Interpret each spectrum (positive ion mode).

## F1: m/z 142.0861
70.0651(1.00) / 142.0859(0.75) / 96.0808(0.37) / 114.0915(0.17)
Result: Ion formula C7H12NO2+; adduct and structure open. RT = 1158 s CE 50.
Possible structures for C7H11NO2 [M+H]+ (probability): 18% CC1OC(=O)C2CCCN12; 82% something else

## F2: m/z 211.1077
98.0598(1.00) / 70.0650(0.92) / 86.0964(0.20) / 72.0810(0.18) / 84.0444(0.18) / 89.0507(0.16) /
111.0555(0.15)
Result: Ion formula C10H15N2O3+; adduct and structure open. RT = 1158 s CE 50.
Possible structures for C10H14N2O3 [M+H]+ (probability): 10% Cyclic-Pro-hyp, O=C1C2CC(O)CN2C(=O)C2CCCN12; 90% something else

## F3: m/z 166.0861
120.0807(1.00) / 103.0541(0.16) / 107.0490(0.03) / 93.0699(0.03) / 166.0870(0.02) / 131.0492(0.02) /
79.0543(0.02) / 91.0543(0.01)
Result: Putatively Phenylalanine (C9H11NO2, [M+H]+): NC(Cc1ccccc1)C(=O)O. (Organic acids and derivatives / Carboxylic acids and derivatives). RT = 1158 s CE 50.

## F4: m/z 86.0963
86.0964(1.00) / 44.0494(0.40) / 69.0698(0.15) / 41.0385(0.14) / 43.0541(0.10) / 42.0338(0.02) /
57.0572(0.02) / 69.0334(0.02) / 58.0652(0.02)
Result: Ion formula C5H12N+; adduct and structure open. May be an in-source fragment. RT = 1158 s CE 50.

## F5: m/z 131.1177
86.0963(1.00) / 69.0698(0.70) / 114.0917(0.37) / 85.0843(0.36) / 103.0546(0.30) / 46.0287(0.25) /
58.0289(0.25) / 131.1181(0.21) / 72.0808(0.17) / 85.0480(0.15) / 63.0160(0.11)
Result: C6H15N2O+; most likely C6H14N2O as [M+H]+. No structure assigned. Likely class: Carboxylic acids and derivatives. RT = 1159 s CE 50.
Possible structures for C6H14N2O [M+H]+ (probability): 45% N-(5-aminopentyl)formamide, NCCCCCNC=O; 55% something else

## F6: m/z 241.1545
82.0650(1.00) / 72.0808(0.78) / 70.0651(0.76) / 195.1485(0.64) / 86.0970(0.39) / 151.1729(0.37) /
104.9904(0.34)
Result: Ion formula C12H21N2O3+; adduct and structure open. Likely class: Carboxylic acids and derivatives. RT = 1159 s CE 50.

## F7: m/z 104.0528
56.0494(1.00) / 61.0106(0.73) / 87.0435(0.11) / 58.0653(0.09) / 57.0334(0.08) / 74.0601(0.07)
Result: Ion formula C4H10NS+; adduct and structure open. May be an in-source fragment. RT = 1159 s CE 50.

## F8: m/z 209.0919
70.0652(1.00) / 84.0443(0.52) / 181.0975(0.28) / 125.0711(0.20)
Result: Ion formula C10H13N2O3+; adduct and structure open. Likely class: Carboxylic acids and derivatives. RT = 1159 s CE 50.
Possible structures (probability): 21% 1,7-diazatricyclo[7.3.0.03,7]dodecane-2,6,8-trione, O=C1C2CCC(=O)N2C(=O)C2CCCN12 as [M+H]+; 10% Cyclo(Pro-Glu), O=C(O)CCC1NC(=O)C2CCCN2C1=O as [M+H-H2O]+; 6% PyroGlu-Pro, O=C1CCC(C(=O)N2CCCC2C(=O)O)N1 as [M+H-H2O]+; 63% something else

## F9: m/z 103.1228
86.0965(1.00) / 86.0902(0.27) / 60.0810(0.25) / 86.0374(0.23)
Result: C5H15N2+; most likely C5H14N2 as [M+H]+. No structure assigned. RT = 1159 s CE 50.
Possible structures for C5H14N2 [M+H]+ (probability): 35% N-Isopropylethylenediamine, CC(C)NCCN; 11% Cadaverine, NCCCCCN; 6% 1-N'-ethyl-1-N'-methylethane-1,1-diamine, CCN(C)C(C)N; 5% Dimethylaminopropylamine, CN(C)CCCN; 43% something else

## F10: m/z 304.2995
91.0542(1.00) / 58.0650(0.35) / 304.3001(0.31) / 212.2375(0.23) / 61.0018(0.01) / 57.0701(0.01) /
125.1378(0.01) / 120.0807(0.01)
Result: Ion formula C21H38N+; adduct and structure open. Likely class: Benzene and substituted derivatives. RT = 1159 s CE 50.

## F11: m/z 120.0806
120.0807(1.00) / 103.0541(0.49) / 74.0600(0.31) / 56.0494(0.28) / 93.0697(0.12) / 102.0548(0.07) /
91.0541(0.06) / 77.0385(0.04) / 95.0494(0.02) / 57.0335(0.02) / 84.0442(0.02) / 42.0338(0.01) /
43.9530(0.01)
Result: Ion formula C8H10N+; adduct and structure open. May be an in-source fragment. RT = 1159 s CE 50.

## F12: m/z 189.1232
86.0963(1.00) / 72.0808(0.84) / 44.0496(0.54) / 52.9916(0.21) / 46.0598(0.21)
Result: C8H17N2O3+; most likely C8H16N2O3 as [M+H]+. No structure assigned. Likely class: Carboxylic acids and derivatives. RT = 1159 s CE 50.

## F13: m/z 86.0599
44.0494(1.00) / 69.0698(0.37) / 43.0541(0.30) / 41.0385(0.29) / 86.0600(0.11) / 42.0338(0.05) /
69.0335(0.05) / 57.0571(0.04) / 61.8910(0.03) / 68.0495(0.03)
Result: C4H8NO+; most likely C4H7NO as [M+H]+. No structure assigned. RT = 1160 s CE 50.
Possible structures for C4H7NO [M+H]+ (probability): 10% pyrrolidin-3-one, O=C1CCNC1; 3% 2-methylazetidin-3-one, CC1NCC1=O; 87% something else

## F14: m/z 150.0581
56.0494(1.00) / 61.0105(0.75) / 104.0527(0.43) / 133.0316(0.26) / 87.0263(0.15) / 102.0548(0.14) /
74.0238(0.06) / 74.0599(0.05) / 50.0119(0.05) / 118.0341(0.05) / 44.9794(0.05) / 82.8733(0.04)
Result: C5H11NO2S, seen as [M+H]+. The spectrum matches Methionine, CSCCC(N)C(=O)O (MSI level 2). (Organic acids and derivatives > Carboxylic acids and derivatives). RT = 1160 s CE 50.

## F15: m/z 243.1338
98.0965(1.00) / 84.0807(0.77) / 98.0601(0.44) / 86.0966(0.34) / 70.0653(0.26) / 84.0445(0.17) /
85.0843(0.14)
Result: Ion formula C11H19N2O4+; adduct and structure open. RT = 1160 s CE 50.

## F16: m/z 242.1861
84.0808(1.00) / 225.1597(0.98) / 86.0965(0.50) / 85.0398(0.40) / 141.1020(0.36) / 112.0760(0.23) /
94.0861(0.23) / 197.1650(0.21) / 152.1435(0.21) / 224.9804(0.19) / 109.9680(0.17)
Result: C12H24N3O2+; most likely C12H23N3O2 as [M+H]+. No structure assigned. RT = 1160 s CE 50.
Possible structures for C12H23N3O2 [M+H]+ (probability): 34% 3-(4-aminobutyl)-6-(2-methylpropyl)piperazine-2,5-dione, CC(C)CC1NC(=O)C(CCCCN)NC1=O; 12% 3-(4-aminobutyl)-6-[(2S)-butan-2-yl]piperazine-2,5-dione, CCC(C)C1NC(=O)C(CCCCN)NC1=O (in silico); 54% something else

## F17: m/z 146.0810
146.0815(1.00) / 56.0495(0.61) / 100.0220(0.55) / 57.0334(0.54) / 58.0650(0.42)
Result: Ion formula C6H12NO3+; adduct and structure open. RT = 1160 s CE 50.

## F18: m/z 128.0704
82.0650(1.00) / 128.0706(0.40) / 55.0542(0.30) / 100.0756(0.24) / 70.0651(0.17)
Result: Ion formula C6H10NO2+; adduct and structure open. RT = 1161 s CE 50.
Possible structures (probability): 31% O=C(O)C1=NCCCC1 as [M+H]+; 7% Isoguvacine, O=C(O)C1=CCNCC1 as [M+H]+; 4% O=C(O)C1CCC(O)CN1 as [M+H-H2O]+; 4% 4-Methylene-proline, C=C1CNC(C(=O)O)C1 as [M+H]+; 54% something else

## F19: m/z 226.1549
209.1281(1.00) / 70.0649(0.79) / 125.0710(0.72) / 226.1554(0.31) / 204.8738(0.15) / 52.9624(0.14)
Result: Ion formula C11H20N3O2+; adduct and structure open. RT = 1161 s CE 50.

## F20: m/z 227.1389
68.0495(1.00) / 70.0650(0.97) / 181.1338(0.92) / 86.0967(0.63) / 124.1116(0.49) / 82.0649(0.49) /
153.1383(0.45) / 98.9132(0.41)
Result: C11H19N2O3+; most likely C11H18N2O3 as [M+H]+. No structure assigned. Likely class: Carboxylic acids and derivatives. RT = 1161 s CE 50.
Possible structures for C11H18N2O3 [M+H]+ (probability): 12% cyclo(L-Leu-L-4-Hyp), CC(C)CC1NC(=O)C2CC(O)CN2C1=O; 10% CC(C)CC1NC(=O)C2C(O)CCN2C1=O; 7% CCC(C)C1NC(=O)C2C(O)CCN2C1=O; 4% CCC(C)C1NC(=O)C2CCC(O)N2C1=O; 4% Staphyloamide A, CCC(C)C1NC(=O)C2(O)CCCN2C1=O; 63% something else

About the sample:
Sample origin: Escherichia coli
MS platform: Thermo Orbitrap Exploris 240
Dose: 4x MIC
Material: culture supernatant
Time: 2 h
Strain: clinical isolate
Project: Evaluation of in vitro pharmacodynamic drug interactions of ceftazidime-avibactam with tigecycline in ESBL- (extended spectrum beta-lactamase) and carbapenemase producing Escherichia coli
